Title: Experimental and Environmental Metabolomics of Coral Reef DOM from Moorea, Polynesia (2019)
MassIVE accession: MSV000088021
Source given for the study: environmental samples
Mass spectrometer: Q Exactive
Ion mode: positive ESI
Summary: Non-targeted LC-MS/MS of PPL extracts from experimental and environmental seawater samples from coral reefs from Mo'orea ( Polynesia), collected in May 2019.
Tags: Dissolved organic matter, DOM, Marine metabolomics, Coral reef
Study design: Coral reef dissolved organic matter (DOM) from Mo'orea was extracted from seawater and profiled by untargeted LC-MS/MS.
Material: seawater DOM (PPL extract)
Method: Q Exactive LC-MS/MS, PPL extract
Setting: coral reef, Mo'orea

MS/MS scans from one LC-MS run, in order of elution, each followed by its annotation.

{"id": 1, "precursor_charge": "1+", "rt_seconds": 241, "parent_mz": 444.1866, "moz": [215.1071, 227.1076, 231.1021, 243.1017, 257.1174, 259.0965, 271.0970, 271.1329, 273.1126, 281.1173, 285.1125, 289.1075, 299.1281, 301.1438, 303.1230, 317.1022, 317.1388, 327.1229, 331.1181, 335.1128, 345.0961, 345.1337, 349.1288, 355.1180, 363.1068, 363.1447, 373.1286, 373.1666, 381.1175, 381.1559, 391.1003, 391.1393, 409.1104, 409.1500, 427.1199, 427.1701], "rel_int": [177, 184, 187, 178, 251, 173, 195, 262, 201, 180, 309, 205, 423, 183, 348, 266, 383, 423, 283, 242, 244, 804, 303, 191, 476, 677, 576, 210, 372, 278, 331, 972, 495, 999, 191, 296], "label": ["C14H15O2+", "C15H15O2+", "C14H15O3+", "C15H15O3+", "", "", "", "C17H19O3+", "", "C18H17O3+", "C17H17O4+", "", "C18H19O4+", "C18H21O4+", "C17H19O5+", "C17H17O6+", "C18H21O5+", "C19H19O5+", "C18H19O6+", "C17H19O7+", "C18H17O7+ (C2H13NO3 lost)", "C19H21O6+ (CH9NO4 lost)", "C18H21O7+ (C2H9NO3 lost)", "C20H19O6+ (H11NO4 lost)", "C18H19O8+ (C2H11NO2 lost)", "C19H23O7+ (CH7NO3 lost)", "C20H21O7+ (H9NO3 lost)", "", "C18H21O9+ (C2H9NO lost)", "C19H25O8+ (CH5NO2 lost)", "", "C20H23O8+ (2 H2O + NH3 lost)", "", "C20H25O9+ (H2O + NH3 lost)", "", ""]}
Call: C20H30NO10+; most likely C20H26O10 as [M+NH4]+. No structure assigned.

{"id": 2, "precursor_charge": "1+", "rt_seconds": 243, "parent_mz": 414.1759, "moz": [215.1067, 227.1072, 241.1226, 243.1381, 245.1173, 255.1020, 259.0970, 269.1176, 271.1331, 273.1125, 287.1280, 291.1232, 297.1123, 301.1074, 305.1021, 305.1390, 315.1229, 315.1595, 317.1387, 319.1180, 333.0968, 333.1336, 337.1288, 343.1178, 343.1548, 351.1071, 351.1445, 361.0909, 361.1285, 361.1660, 379.1007, 379.1394, 379.1771, 397.1115, 397.1499, 414.1765], "rel_int": [139, 170, 157, 144, 144, 154, 141, 219, 177, 209, 336, 140, 181, 164, 147, 191, 505, 203, 134, 205, 235, 646, 137, 325, 187, 203, 337, 192, 765, 272, 335, 999, 155, 165, 493, 209], "label": ["C14H15O2+", "C15H15O2+", "C16H17O2+", "C16H19O2+", "C15H17O3+", "C16H15O3+", "", "C17H17O3+", "C17H19O3+", "C16H17O4+", "C17H19O4+", "C16H19O5+", "C18H17O4+", "C17H17O5+", "C16H17O6+", "C17H21O5+", "C18H19O5+ (CH9NO4 lost)", "", "C18H21O5+ (CH7NO4 lost)", "C17H19O6+ (C2H9NO3 lost)", "C17H17O7+ (C2H11NO2 lost)", "C18H21O6+ (CH7NO3 lost)", "C17H21O7+ (C2H7NO2 lost)", "C19H19O6+ (H9NO3 lost)", "", "C17H19O8+ (C2H9NO lost)", "C18H23O7+ (CH5NO2 lost)", "", "C19H21O7+ (2 H2O + NH3 lost)", "", "", "C19H23O8+ (H2O + NH3 lost)", "", "", "C19H25O9+ (NH3 lost)", "C19H28NO9+ precursor"]}
Call: C19H28NO9+; most likely C19H24O9 as [M+NH4]+. No structure assigned.

{"id": 3, "precursor_charge": "1+", "rt_seconds": 243, "parent_mz": 430.1707, "moz": [99.0441, 189.0911, 199.1118, 201.0909, 215.1067, 229.1225, 243.1021, 245.1174, 257.1173, 259.1333, 261.1124, 271.0968, 285.1125, 285.1484, 287.1281, 289.1075, 303.1229, 307.1177, 313.1072, 313.1438, 317.1025, 317.1393, 321.1339, 331.1178, 331.1548, 335.1130, 349.1284, 349.1656, 359.1121, 359.1497, 367.1389, 377.1232, 377.1612, 395.1339, 395.1732, 413.1437], "rel_int": [254, 150, 146, 148, 193, 171, 223, 152, 220, 161, 191, 173, 295, 159, 190, 263, 433, 176, 267, 226, 248, 164, 202, 646, 309, 289, 773, 193, 352, 364, 426, 810, 409, 999, 250, 358], "label": ["C5H7O2+", "C12H13O2+", "C14H15O+", "C13H13O2+", "C14H15O2+", "C15H17O2+", "", "C15H17O3+", "C16H17O3+", "C16H19O3+", "C15H17O4+", "C16H15O4+", "C17H17O4+", "C18H21O3+", "C17H19O4+", "C16H17O5+", "C17H19O5+", "C16H19O6+", "C18H17O5+", "", "C17H17O6+", "C18H21O5+", "C17H21O6+", "C18H19O6+ (CH9NO4 lost)", "", "C17H19O7+ (C2H9NO3 lost)", "C18H21O7+ (CH7NO3 lost)", "", "C19H19O7+ (H9NO3 lost)", "", "C18H23O8+ (CH5NO2 lost)", "C19H21O8+ (2 H2O + NH3 lost)", "", "C19H23O9+ (H2O + NH3 lost)", "", "C19H25O10+ (NH3 lost)"]}
Call: C19H28NO10+; most likely C19H24O10 as [M+NH4]+. No structure assigned.

{"id": 4, "precursor_charge": "1+", "rt_seconds": 244, "parent_mz": 400.1603, "moz": [99.0440, 203.1064, 215.1071, 227.1069, 229.1226, 231.1020, 241.1229, 245.1176, 255.1017, 257.1178, 259.0968, 273.1125, 273.1483, 275.1280, 277.1075, 283.0970, 283.1331, 287.0915, 287.1279, 291.1232, 301.1074, 301.1438, 303.1230, 305.1023, 319.1179, 319.1543, 323.1129, 329.1018, 329.1389, 337.1288, 347.1125, 347.1499, 365.1234, 365.1611, 383.1342, 383.1720], "rel_int": [139, 128, 153, 157, 189, 155, 124, 164, 158, 176, 176, 311, 129, 140, 140, 135, 154, 128, 130, 200, 379, 310, 127, 180, 619, 271, 135, 205, 248, 451, 602, 462, 999, 400, 531, 166], "label": ["C5H7O2+", "C13H15O2+", "C14H15O2+", "C15H15O2+", "C15H17O2+", "C14H15O3+", "C16H17O2+", "C15H17O3+", "C16H15O3+", "C16H17O3+", "C15H15O4+", "C16H17O4+", "C17H21O3+", "C16H19O4+", "C15H17O5+", "C17H15O4+", "", "C16H15O5+", "C17H19O4+", "C16H19O5+", "C17H17O5+ (CH9NO4 lost)", "", "C17H19O5+ (CH7NO4 lost)", "C16H17O6+ (C2H9NO3 lost)", "C17H19O6+ (CH7NO3 lost)", "", "C16H19O7+ (C2H7NO2 lost)", "C18H17O6+ (H9NO3 lost)", "", "C17H21O7+ (CH5NO2 lost)", "C18H19O7+ (2 H2O + NH3 lost)", "", "C18H21O8+ (H2O + NH3 lost)", "", "C18H23O9+ (NH3 lost)", ""]}
Call: C18H26NO9+; most likely C18H22O9 as [M+NH4]+. No structure assigned.

{"id": 5, "precursor_charge": "1+", "rt_seconds": 244, "parent_mz": 192.1382, "moz": [91.0542, 100.0757, 109.0649, 119.0492, 146.0600, 192.1383], "rel_int": [40, 60, 33, 999, 30, 843], "label": ["C7H7+ (piece *c1cccc(C)c1)", "C5H10NO+ (piece *C(=O)N(CC)CC)", "C7H9O+ (C5H9N lost)", "C8H7O+ (piece *C(=O)c1cccc(C)c1)", "", "C12H18NO+ precursor"]}
Call: Putatively DEET (C12H17NO, [M+H]+): CCN(CC)C(=O)c1cccc(C)c1 Stereochemistry is not determined.

{"id": 6, "precursor_charge": "1+", "rt_seconds": 245, "parent_mz": 398.1810, "moz": [99.0442, 143.0706, 201.0913, 211.1120, 215.1073, 227.1072, 229.1225, 243.1025, 255.1382, 257.1178, 271.0971, 271.1331, 273.1129, 275.1282, 281.1177, 285.1126, 289.1078, 289.1438, 299.0918, 299.1283, 303.1233, 317.1023, 317.1390, 327.1231, 335.1130, 335.1502, 345.0970, 345.1340, 345.1707, 363.1071, 363.1453, 380.1287, 380.1801, 381.1178, 381.1564, 398.1828], "rel_int": [167, 164, 138, 140, 145, 161, 178, 149, 144, 193, 175, 259, 131, 133, 150, 147, 189, 174, 146, 412, 173, 325, 548, 228, 352, 311, 244, 699, 203, 547, 999, 218, 141, 422, 651, 256], "label": ["C5H7O2+", "C7H11O3+", "C13H13O2+", "C15H15O+", "C14H15O2+", "", "C15H17O2+", "", "C17H19O2+", "C16H17O3+", "C16H15O4+", "C17H19O3+", "C16H17O4+", "C16H19O4+", "C18H17O3+", "C17H17O4+", "C16H17O5+", "C17H21O4+", "C17H15O5+ (C2H13NO3 lost)", "C18H19O4+ (CH9NO4 lost)", "C17H19O5+ (C2H9NO3 lost)", "C17H17O6+ (C2H11NO2 lost)", "C18H21O5+ (CH7NO3 lost)", "C19H19O5+ (H9NO3 lost)", "C17H19O7+ (C2H9NO lost)", "C18H23O6+ (CH5NO2 lost)", "", "C19H21O6+ (2 H2O + NH3 lost)", "", "", "C19H23O7+ (H2O + NH3 lost)", "", "", "", "", "C19H28NO8+ precursor"]}
Call: C19H28NO8+; most likely C19H24O8 as [M+NH4]+. No structure assigned.

{"id": 7, "precursor_charge": "1+", "rt_seconds": 247, "parent_mz": 444.1865, "moz": [111.0441, 210.1492, 215.1070, 227.1077, 229.1223, 231.1014, 243.1018, 257.1173, 271.0970, 271.1332, 273.1129, 285.1126, 289.1078, 299.1282, 301.1441, 303.1230, 313.1074, 317.1024, 317.1386, 327.1229, 331.1182, 335.1126, 345.0961, 345.1338, 349.1288, 363.1068, 363.1447, 373.1285, 373.1670, 381.1175, 381.1559, 391.1003, 391.1391, 409.1105, 409.1499, 427.1688], "rel_int": [187, 199, 207, 176, 180, 185, 178, 252, 181, 230, 189, 244, 216, 398, 182, 292, 178, 229, 369, 410, 270, 203, 227, 804, 301, 417, 698, 581, 178, 283, 303, 218, 999, 380, 973, 307], "label": ["C6H7O2+", "C12H20NO2+", "C14H15O2+", "C15H15O2+", "C15H17O2+", "C14H15O3+", "C15H15O3+", "", "", "C17H19O3+", "", "C17H17O4+", "", "C18H19O4+", "C18H21O4+", "C17H19O5+", "C18H17O5+", "C17H17O6+", "C18H21O5+", "C19H19O5+", "C18H19O6+", "C17H19O7+", "C18H17O7+ (C2H13NO3 lost)", "C19H21O6+ (CH9NO4 lost)", "C18H21O7+ (C2H9NO3 lost)", "C18H19O8+ (C2H11NO2 lost)", "C19H23O7+ (CH7NO3 lost)", "C20H21O7+ (H9NO3 lost)", "", "C18H21O9+ (C2H9NO lost)", "C19H25O8+ (CH5NO2 lost)", "", "C20H23O8+ (2 H2O + NH3 lost)", "", "C20H25O9+ (H2O + NH3 lost)", ""]}
Call: C20H30NO10+; most likely C20H26O10 as [M+NH4]+. No structure assigned.

{"id": 8, "precursor_charge": "1+", "rt_seconds": 247, "parent_mz": 273.1809, "moz": [79.0544, 81.0701, 83.0493, 96.0808, 97.0649, 100.0757, 109.0649, 111.0441, 114.0914, 128.0707, 129.0911, 146.1176, 178.1227, 180.1383, 206.1177, 224.1283, 228.1596, 242.1389, 256.1545, 273.1814], "rel_int": [21, 22, 28, 539, 39, 113, 21, 100, 999, 183, 381, 137, 134, 82, 485, 808, 414, 30, 839, 150], "label": ["", "", "", "C6H10N+", "", "C5H10NO+", "", "C6H7O2+", "C6H12NO+", "C6H10NO2+", "C7H13O2+", "C7H16NO2+", "C11H16NO+ (C2H9NO3 lost)", "C11H18NO+ (C2H7NO3 lost)", "C12H16NO2+ (CH9NO2 lost)", "C12H18NO3+ (CH7NO lost)", "C12H22NO3+ (CH3NO lost)", "", "C13H22NO4+ (NH3 lost)", "C13H25N2O4+ precursor"]}
Call: C13H25N2O4+; most likely C13H24N2O4 as [M+H]+. No structure assigned. Class: Fatty Acyls.
Possible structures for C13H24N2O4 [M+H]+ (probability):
  COC(=O)CCCCCNC(=O)CCCCC(N)=O (in silico): 0.19
  none of these: 0.81

{"id": 9, "precursor_charge": "1+", "rt_seconds": 247, "parent_mz": 472.1818, "moz": [100.0758, 100.1122, 101.0790, 111.0442, 128.0707, 182.1540, 183.1576, 210.1493, 211.1525, 227.1754, 228.1792, 229.1627, 244.2026, 285.1128, 327.1232, 331.1182, 337.2150, 338.2158, 345.1339, 345.2576, 355.1176, 355.1551, 355.2446, 356.2265, 359.1125, 373.1287, 373.1667, 377.1235, 391.1395, 401.1229, 401.1616, 409.1527, 419.1286, 419.1753, 437.1436, 455.1563], "rel_int": [999, 228, 237, 206, 195, 212, 188, 877, 877, 129, 127, 141, 147, 128, 179, 166, 123, 410, 204, 171, 182, 129, 162, 178, 127, 360, 152, 159, 351, 206, 161, 196, 411, 157, 467, 168], "label": ["", "", "", "C6H7O2+", "", "C11H20NO+", "", "C12H20NO2+", "", "", "", "", "", "", "C19H19O5+", "C18H19O6+", "", "", "C19H21O6+", "", "C20H19O6+", "", "", "", "C19H19O7+", "C20H21O7+ (CH9NO4 lost)", "", "C19H21O8+ (C2H9NO3 lost)", "C20H23O8+ (CH7NO3 lost)", "C21H21O8+ (H9NO3 lost)", "", "", "", "", "C21H25O10+ (H2O + NH3 lost)", "C21H27O11+ (NH3 lost)"]}
Call: Composition C21H30NO11+; not identified further.

{"id": 10, "precursor_charge": "1+", "rt_seconds": 247, "parent_mz": 358.1498, "moz": [103.0390, 159.1168, 173.0962, 177.0910, 182.1177, 187.1117, 189.0912, 191.1068, 203.1068, 205.1227, 215.1073, 217.0863, 217.1222, 219.1021, 231.1019, 231.1382, 233.1174, 235.0964, 245.0808, 245.1176, 249.1119, 259.0966, 259.1331, 263.0918, 263.1281, 277.1074, 277.1432, 287.0919, 287.1280, 295.1178, 305.1020, 305.1386, 323.1128, 323.1492, 341.1231, 341.1602], "rel_int": [117, 111, 130, 109, 127, 143, 176, 117, 166, 120, 141, 174, 147, 115, 278, 126, 178, 144, 121, 134, 247, 288, 240, 158, 108, 533, 270, 149, 228, 480, 517, 467, 999, 524, 568, 217], "label": ["C4H7O3+", "C12H15+", "C12H13O+", "C11H13O2+", "C10H16NO2+", "C13H15O+", "C12H13O2+", "C12H15O2+", "C13H15O2+", "C13H17O2+", "C14H15O2+", "C13H13O3+", "C14H17O2+", "C13H15O3+", "C14H15O3+", "C15H19O2+", "C14H17O3+", "C13H15O4+", "C14H13O4+", "C15H17O3+", "C14H17O4+", "C15H15O4+ (CH9NO4 lost)", "", "C14H15O5+ (C2H9NO3 lost)", "C15H19O4+ (CH5NO4 lost)", "C15H17O5+ (CH7NO3 lost)", "", "C16H15O5+ (H9NO3 lost)", "", "C15H19O6+ (CH5NO2 lost)", "C16H17O6+ (2 H2O + NH3 lost)", "", "C16H19O7+ (H2O + NH3 lost)", "", "C16H21O8+ (NH3 lost)", ""]}
Call: C16H24NO8+; most likely C16H20O8 as [M+NH4]+. No structure assigned.

{"id": 11, "precursor_charge": "1+", "rt_seconds": 248, "parent_mz": 372.1656, "moz": [87.0442, 89.0598, 96.0808, 100.1122, 114.0915, 117.0547, 133.0860, 161.0811, 177.1124, 203.1070, 210.1490, 217.1226, 227.1072, 227.1756, 229.1226, 231.1019, 242.1751, 245.1175, 259.0975, 259.2018, 263.1284, 273.1128, 273.1487, 277.1079, 291.1235, 301.1077, 301.1444, 309.0978, 309.1341, 319.1183, 319.1551, 337.0921, 337.1293, 337.1658, 355.1399, 355.1959], "rel_int": [40, 366, 40, 47, 205, 999, 272, 105, 62, 39, 38, 47, 43, 52, 43, 59, 64, 79, 41, 40, 48, 107, 42, 50, 155, 56, 48, 45, 99, 173, 78, 52, 265, 65, 135, 93], "label": ["", "C4H9O2+", "", "", "", "C5H9O3+", "C6H13O3+", "C7H13O4+", "C8H17O4+", "", "", "C14H17O2+", "C15H15O2+", "", "C15H17O2+", "C14H15O3+", "C13H24NO3+", "C15H17O3+", "C15H15O4+", "", "C15H19O4+", "C16H17O4+ (CH9NO4 lost)", "", "C15H17O5+ (C2H9NO3 lost)", "C16H19O5+ (CH7NO3 lost)", "C17H17O5+ (H9NO3 lost)", "", "C15H17O7+ (C2H9NO lost)", "C16H21O6+ (CH5NO2 lost)", "C17H19O6+ (2 H2O + NH3 lost)", "", "", "C17H21O7+ (H2O + NH3 lost)", "", "C17H23O8+ (NH3 lost)", ""]}
Call: Composition C17H26NO8+; not identified further.

{"id": 12, "precursor_charge": "1+", "rt_seconds": 248, "parent_mz": 384.1653, "moz": [171.1169, 173.0961, 187.1118, 199.1121, 201.0911, 213.1276, 215.1069, 217.1225, 229.1227, 239.1081, 241.1228, 243.1019, 257.1177, 259.1331, 261.1124, 275.1279, 285.1124, 285.1485, 287.1281, 289.1076, 303.1229, 303.1591, 307.1181, 313.1075, 313.1438, 321.1339, 331.1177, 331.1547, 349.0919, 349.1285, 349.1655, 366.1198, 366.1564, 367.1396, 367.1760, 384.1659], "rel_int": [108, 108, 101, 97, 125, 122, 190, 120, 141, 101, 140, 157, 261, 130, 130, 214, 318, 193, 123, 135, 559, 182, 111, 156, 163, 402, 546, 322, 126, 999, 324, 109, 169, 746, 125, 310], "label": ["C13H15+", "C12H13O+", "C13H15O+", "C14H15O+", "C13H13O2+", "C15H17O+", "C14H15O2+", "C14H17O2+", "C15H17O2+", "", "C16H17O2+", "C15H15O3+", "C16H17O3+", "C16H19O3+", "C15H17O4+", "C16H19O4+", "C17H17O4+ (CH9NO4 lost)", "", "C17H19O4+ (CH7NO4 lost)", "C16H17O5+ (C2H9NO3 lost)", "C17H19O5+ (CH7NO3 lost)", "", "C16H19O6+ (C2H7NO2 lost)", "C18H17O5+ (H9NO3 lost)", "", "C17H21O6+ (CH5NO2 lost)", "C18H19O6+ (2 H2O + NH3 lost)", "", "", "C18H21O7+ (H2O + NH3 lost)", "", "", "", "C18H23O8+ (NH3 lost)", "", "C18H26NO8+ precursor"]}
Call: Composition C18H26NO8+; not identified further.

{"id": 13, "precursor_charge": "1+", "rt_seconds": 249, "parent_mz": 471.3180, "moz": [83.0857, 100.0758, 100.1121, 101.0598, 111.0441, 112.0757, 114.0550, 114.0914, 128.0706, 140.0707, 182.1541, 192.1020, 192.1388, 196.1336, 209.1650, 210.1490, 226.1916, 227.1756, 228.1255, 228.1597, 241.1549, 244.2022, 323.1968, 326.2440, 327.2279, 336.2284, 337.2124, 344.2545, 354.2390, 355.2231, 418.1600, 436.1760, 436.2805, 453.3077, 454.2910, 471.3168], "rel_int": [26, 798, 205, 36, 78, 20, 23, 90, 143, 57, 213, 39, 20, 57, 134, 999, 22, 160, 31, 152, 22, 183, 25, 20, 60, 73, 344, 136, 156, 156, 28, 24, 21, 95, 85, 531], "label": ["", "C5H10NO+", "C6H14N+", "", "C6H7O2+", "", "", "C6H12NO+", "C6H10NO2+", "C7H10NO2+", "C11H20NO+", "", "", "C11H18NO2+", "C12H21N2O+", "C12H20NO2+", "", "C12H23N2O2+", "", "C12H22NO3+", "", "C12H26N3O2+", "", "", "C17H31N2O4+", "C18H30N3O3+", "C18H29N2O4+", "C17H34N3O4+", "C18H32N3O4+", "C18H31N2O5+", "", "", "", "C23H41N4O5+ (H2O lost)", "C23H40N3O6+ (NH3 lost)", "C23H43N4O6+ precursor"]}
Call: C23H43N4O6+; most likely C23H42N4O6 as [M+H]+. No structure assigned.

{"id": 14, "precursor_charge": "1+", "rt_seconds": 250, "parent_mz": 388.1604, "moz": [173.0962, 189.0912, 191.1064, 201.0912, 203.1067, 215.1069, 217.1225, 219.1018, 229.0866, 229.1222, 233.1172, 243.1017, 245.1173, 247.0969, 261.1125, 265.1075, 271.0970, 271.1331, 275.0918, 279.1231, 289.1074, 289.1436, 293.1022, 307.1179, 307.1542, 311.1129, 317.1022, 317.1388, 321.0975, 324.2649, 325.1286, 335.1127, 335.1494, 353.1234, 353.1605, 371.1336], "rel_int": [132, 143, 136, 159, 160, 172, 168, 182, 155, 130, 161, 220, 179, 236, 331, 179, 147, 158, 228, 224, 473, 321, 265, 670, 239, 204, 253, 324, 136, 314, 488, 640, 464, 999, 349, 390], "label": ["C12H13O+", "C12H13O2+", "C12H15O2+", "C13H13O2+", "C13H15O2+", "C14H15O2+", "C14H17O2+", "C13H15O3+", "C14H13O3+", "C15H17O2+", "C14H17O3+", "C15H15O3+", "C15H17O3+", "C14H15O4+", "C15H17O4+", "C14H17O5+", "C16H15O4+", "", "C15H15O5+", "C15H19O5+", "C16H17O5+ (CH9NO4 lost)", "", "C15H17O6+ (C2H9NO3 lost)", "C16H19O6+ (CH7NO3 lost)", "", "C15H19O7+ (C2H7NO2 lost)", "C17H17O6+ (H9NO3 lost)", "", "C16H17O7+ (CH9NO2 lost)", "", "C16H21O7+ (CH5NO2 lost)", "C17H19O7+ (2 H2O + NH3 lost)", "", "C17H21O8+ (H2O + NH3 lost)", "", "C17H23O9+ (NH3 lost)"]}
Call: C17H26NO9+; most likely C17H22O9 as [M+NH4]+. No structure assigned.

{"id": 15, "precursor_charge": "1+", "rt_seconds": 250, "parent_mz": 400.1602, "moz": [103.0390, 203.1067, 215.1071, 217.0864, 227.1070, 229.1227, 231.1017, 241.1228, 245.1171, 255.1020, 257.1175, 259.0968, 273.1125, 273.1483, 275.1280, 277.1074, 283.1331, 287.0919, 287.1282, 291.1232, 301.1073, 301.1438, 305.1022, 305.1390, 319.1179, 319.1543, 323.1130, 329.1018, 329.1388, 337.1286, 347.1125, 347.1497, 365.1233, 365.1611, 383.1342, 383.1717], "rel_int": [174, 131, 157, 128, 157, 198, 157, 138, 160, 147, 151, 187, 309, 135, 140, 144, 165, 140, 128, 222, 348, 317, 183, 130, 615, 285, 152, 212, 290, 471, 621, 520, 999, 470, 550, 162], "label": ["C4H7O3+", "C13H15O2+", "C14H15O2+", "C13H13O3+", "C15H15O2+", "C15H17O2+", "C14H15O3+", "C16H17O2+", "C15H17O3+", "C16H15O3+", "C16H17O3+", "C15H15O4+", "C16H17O4+", "C17H21O3+", "C16H19O4+", "C15H17O5+", "", "C16H15O5+", "C17H19O4+", "C16H19O5+", "C17H17O5+ (CH9NO4 lost)", "", "C16H17O6+ (C2H9NO3 lost)", "C17H21O5+ (CH5NO4 lost)", "C17H19O6+ (CH7NO3 lost)", "", "C16H19O7+ (C2H7NO2 lost)", "C18H17O6+ (H9NO3 lost)", "", "C17H21O7+ (CH5NO2 lost)", "C18H19O7+ (2 H2O + NH3 lost)", "", "C18H21O8+ (H2O + NH3 lost)", "", "C18H23O9+ (NH3 lost)", ""]}
Call: C18H26NO9+; most likely C18H22O9 as [M+NH4]+. No structure assigned.

{"id": 16, "precursor_charge": "1+", "rt_seconds": 250, "parent_mz": 428.1917, "moz": [215.1069, 227.1072, 229.1227, 241.1227, 255.1018, 255.1382, 257.1175, 269.1176, 273.1125, 283.0969, 283.1330, 287.0919, 287.1280, 301.1074, 301.1438, 303.1230, 311.1280, 315.1230, 319.1182, 329.1018, 329.1388, 333.0968, 333.1338, 347.1123, 347.1498, 357.0960, 357.1338, 365.1232, 365.1609, 375.1064, 375.1448, 393.1172, 393.1559, 411.1287, 411.1684, 428.1956], "rel_int": [204, 189, 197, 212, 194, 176, 226, 207, 240, 187, 298, 187, 268, 349, 345, 195, 310, 225, 307, 349, 673, 180, 235, 624, 609, 185, 464, 417, 293, 532, 864, 899, 999, 509, 331, 198], "label": ["C14H15O2+", "C15H15O2+", "C15H17O2+", "", "", "C17H19O2+", "", "C17H17O3+", "", "C17H15O4+", "C18H19O3+", "", "C17H19O4+", "C17H17O5+", "C18H21O4+", "C17H19O5+", "C19H19O4+", "C18H19O5+", "C17H19O6+", "C18H17O6+ (C2H13NO3 lost)", "C19H21O5+ (CH9NO4 lost)", "C17H17O7+ (C3H13NO2 lost)", "C18H21O6+ (C2H9NO3 lost)", "C18H19O7+ (C2H11NO2 lost)", "C19H23O6+ (CH7NO3 lost)", "", "C20H21O6+ (H9NO3 lost)", "C18H21O8+ (C2H9NO lost)", "C19H25O7+ (CH5NO2 lost)", "", "C20H23O7+ (2 H2O + NH3 lost)", "", "C20H25O8+ (H2O + NH3 lost)", "", "", "C20H30NO9+ precursor"]}
Call: C20H30NO9+; most likely C20H26O9 as [M+NH4]+. No structure assigned.

{"id": 17, "precursor_charge": "1+", "rt_seconds": 252, "parent_mz": 398.1810, "moz": [199.1118, 215.1070, 227.1074, 229.1224, 243.1017, 243.1383, 253.1228, 255.1380, 257.1176, 271.0971, 271.1331, 275.1282, 281.1173, 285.1125, 289.1072, 289.1437, 299.0918, 299.1282, 303.1230, 317.1022, 317.1389, 321.1344, 327.1228, 335.1128, 335.1500, 345.0963, 345.1337, 345.1705, 363.1069, 363.1448, 363.1812, 380.1351, 380.1719, 381.1174, 381.1562, 398.1833], "rel_int": [131, 170, 148, 203, 149, 130, 158, 145, 209, 166, 256, 156, 141, 158, 192, 188, 130, 400, 186, 291, 598, 132, 270, 299, 355, 223, 714, 197, 483, 999, 150, 201, 170, 376, 689, 260], "label": ["C14H15O+", "C14H15O2+", "", "C15H17O2+", "", "C16H19O2+", "C17H17O2+", "C17H19O2+", "C16H17O3+", "C16H15O4+", "C17H19O3+", "C16H19O4+", "C18H17O3+", "C17H17O4+", "C16H17O5+", "C17H21O4+", "C17H15O5+ (C2H13NO3 lost)", "C18H19O4+ (CH9NO4 lost)", "C17H19O5+ (C2H9NO3 lost)", "C17H17O6+ (C2H11NO2 lost)", "C18H21O5+ (CH7NO3 lost)", "C17H21O6+ (C2H7NO2 lost)", "C19H19O5+ (H9NO3 lost)", "C17H19O7+ (C2H9NO lost)", "C18H23O6+ (CH5NO2 lost)", "", "C19H21O6+ (2 H2O + NH3 lost)", "", "", "C19H23O7+ (H2O + NH3 lost)", "", "", "C19H26NO7+ (H2O lost)", "", "", "C19H28NO8+ precursor"]}
Call: C19H28NO8+; most likely C19H24O8 as [M+NH4]+. No structure assigned.

{"id": 18, "precursor_charge": "1+", "rt_seconds": 252, "parent_mz": 273.1810, "moz": [96.0808, 97.0648, 100.0757, 111.0441, 114.0914, 128.0706, 129.0910, 146.1176, 178.1226, 180.1383, 206.1176, 224.1282, 228.1595, 242.1388, 256.1544, 273.1806], "rel_int": [586, 36, 124, 97, 999, 191, 405, 153, 145, 80, 490, 807, 396, 28, 875, 177], "label": ["C6H10N+", "", "C5H10NO+", "C6H7O2+", "C6H12NO+", "C6H10NO2+", "C7H13O2+", "C7H16NO2+", "C11H16NO+ (C2H9NO3 lost)", "C11H18NO+ (C2H7NO3 lost)", "C12H16NO2+ (CH9NO2 lost)", "C12H18NO3+ (CH7NO lost)", "C12H22NO3+ (CH3NO lost)", "", "C13H22NO4+ (NH3 lost)", "C13H25N2O4+ precursor"]}
Call: C13H25N2O4+; most likely C13H24N2O4 as [M+H]+. No structure assigned.
Possible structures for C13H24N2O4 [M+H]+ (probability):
  COC(=O)CCCCCNC(=O)CCCCC(N)=O (in silico): 0.19
  none of these: 0.81
